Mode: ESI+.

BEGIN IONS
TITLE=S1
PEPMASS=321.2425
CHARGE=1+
55.0549 13 C4H7+
67.0547 32 C5H7+
69.0703 64 C5H9+
79.0545 27 C6H7+
81.0338 18
81.0701 50 C6H9+
83.0493 10 C5H7O+
91.0543 12 C7H7+
93.0700 54 C7H9+
95.0492 17 C6H7O+
95.0857 27 C7H11+
97.0649 25 C6H9O+
105.0700 12 C8H9+
107.0493 29 C7H7O+
107.0855 11 C8H11+
109.1013 8 C8H13+
111.1168 10
117.0699 9 C9H9+
119.0856 10 C9H11+
121.1013 65 C9H13+
131.0857 13 C10H11+
133.1012 7 C10H13+
135.1172 12 C10H15+
139.1118 32 C9H15O+
145.0646 7 C10H9O+
145.1014 26 C11H13+
147.1172 13 C11H15+
149.0963 10 C10H13O+
155.0853 9
163.1121 29 C11H15O+
165.1275 10 C11H17O+
173.0963 28 C12H13O+
191.1066 7
191.1429 10 C13H19O+
303.2314 25
321.2424 100 C20H33O3+ (precursor)
END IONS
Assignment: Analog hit: Dihydrotestosterone | CC12CCC3C(CCC4CC(=O)CCC43C)C1CCC2O | [M+H]+ | delta +30.0106 | +CH2O. (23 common, 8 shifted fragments) Formula C20H32O3, [M+H]+. The scaffold is a hypothesis. tR 5.8 min.

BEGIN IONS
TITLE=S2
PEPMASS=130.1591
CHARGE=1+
57.0704 21 C4H9+
74.0967 26 C4H12N+
130.1591 100 C8H20N+ (precursor)
END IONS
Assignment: Ion formula C8H20N+; adduct and structure open. tR 11.8 min.

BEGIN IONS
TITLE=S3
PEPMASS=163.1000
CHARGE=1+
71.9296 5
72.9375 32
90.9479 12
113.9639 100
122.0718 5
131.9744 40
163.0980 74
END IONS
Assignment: Unknown. tR 9.0 min.

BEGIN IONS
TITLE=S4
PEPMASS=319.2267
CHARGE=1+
67.0546 19 C5H7+
71.0860 86 C5H11+
79.0545 13 C6H7+
81.0702 17 C6H9+
85.0289 10 C4H5O2+
91.0544 18 C7H7+
93.0700 32 C7H9+
95.0857 59 C7H11+
99.0806 71 C6H11O+
105.0700 16 C8H9+
107.0857 14 C8H11+
109.1013 28 C8H13+
113.0601 12 C6H9O2+
117.0702 12 C9H9+
119.0858 44 C9H11+
121.0648 14 C8H9O+
121.1015 15 C9H13+
131.0858 26 C10H11+
137.0965 30 C9H13O+
143.0860 10 C11H11+
145.1018 20 C11H13+
149.0965 36 C10H13O+
151.1120 95 C10H15O+
155.1070 100 C9H15O2+
163.1121 10 C11H15O+
169.1019 27 C13H13+
185.1329 36 C14H17+
187.1119 47 C13H15O+
191.1434 84 C13H19O+
203.1434 67 C14H19O+
205.1226 17 C13H17O2+
209.1541 10 C13H21O2+
217.1587 23 C15H21O+
283.2049 16
301.2162 29 C20H29O2+
319.2271 91 C20H31O3+ (precursor)
END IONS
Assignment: Ion formula C20H31O3+; adduct and structure open. tR 6.1 min.

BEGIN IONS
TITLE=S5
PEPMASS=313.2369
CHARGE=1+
55.0548 14 C4H7+
57.0705 12 C4H9+
67.0546 29 C5H7+
69.0704 16 C5H9+
71.0496 15 C4H7O+
71.0860 45 C5H11+
79.0544 12 C6H7+
81.0337 11 C5H5O+
81.0701 35 C6H9+
83.0858 19 C6H11+
85.0651 11 C5H9O+
93.0702 21 C7H9+
95.0855 22 C7H11+
97.0649 11 C6H9O+
97.1013 30 C7H13+
99.0805 45 C6H11O+
105.0700 10 C8H9+
107.0856 22 C8H11+
109.1015 27 C8H13+
119.0857 13 C9H11+
121.1014 15 C9H13+
125.0962 29 C8H13O+
127.1118 12 C8H15O+
133.1015 15 C10H13+
135.1168 27 C10H15+
141.1275 100 C9H17O+
145.1014 14 C11H13+
151.1117 12 C10H15O+
153.1279 11 C10H17O+
161.1328 12 C12H17+
163.1119 14 C11H15O+
169.1225 38 C10H17O2+
189.1124 32 C9H17O4+
277.2161 75 C18H29O2+
295.2270 93 C18H31O3+
296.2589 21
END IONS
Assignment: Ion formula C18H33O4+; adduct and structure open. tR 4.8 min.
Possible structures for C18H32O4 [M+H]+ (probability): CCCCCC(=O)CCCC(=O)CCCCCCCC(=O)O (in silico) 0.08; not listed 0.92

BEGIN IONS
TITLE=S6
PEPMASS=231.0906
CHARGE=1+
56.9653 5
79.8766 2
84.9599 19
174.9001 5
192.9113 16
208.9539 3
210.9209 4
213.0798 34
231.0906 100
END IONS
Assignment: No annotation. tR 3.3 min.

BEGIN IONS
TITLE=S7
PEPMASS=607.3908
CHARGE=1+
51.9666 7
57.0704 12 C4H9+
98.1316 7
176.0943 7
184.9789 7
327.0797 38
380.2477 10
383.1427 45
439.2052 58 C26H32O4P+
495.2653 100 C30H40O4P+
496.2641 8
496.4656 8
551.3277 37 C34H48O4P+
END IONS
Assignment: C38H56O4P+; most likely C38H55O4P as [M+H]+. No structure assigned. tR 10.5 min.
Possible structures for C38H55O4P [M+H]+ (probability): CC(C)(C)c1ccc(OP(=O)(Oc2ccc(C(C)(C)C)cc2C(C)(C)C)Oc2ccc(C(C)(C)C)cc2C(C)(C)C)cc1 (in silico) 0.15; (2-tert-butylphenyl) bis(2,4-ditert-butylphenyl) phosphate, CC(C)(C)c1ccc(OP(=O)(Oc2ccccc2C(C)(C)C)Oc2ccc(C(C)(C)C)cc2C(C)(C)C)c(C(C)(C)C)c1 0.14; not listed 0.71

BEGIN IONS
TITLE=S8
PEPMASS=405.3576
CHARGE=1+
57.0704 16 C4H9+
65.8899 5
66.9108 6
71.0859 15 C5H11+
85.1014 27 C6H13+
89.0599 100
133.0861 30
195.1229 12 C8H19O5+
204.8077 8
END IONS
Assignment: C23H49O5+; most likely C23H48O5 as [M+H]+. No structure assigned. tR 8.3 min.
Possible structures for C23H48O5 [M+H]+ (probability): 2-[2-[2-(2-pentadecoxyethoxy)ethoxy]ethoxy]ethanol, CCCCCCCCCCCCCCCOCCOCCOCCOCCO 0.30; CC(C)CCCC(C)CCCC(C)CCOCCOCCOCCOCCO 0.04; not listed 0.66

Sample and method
Sample origin: Homo sapiens
MS platform: Q Exactive
Sample: time: 10:00 h; material: saliva; extract: 80% methanol
Title: SEED - Saliva Dataset
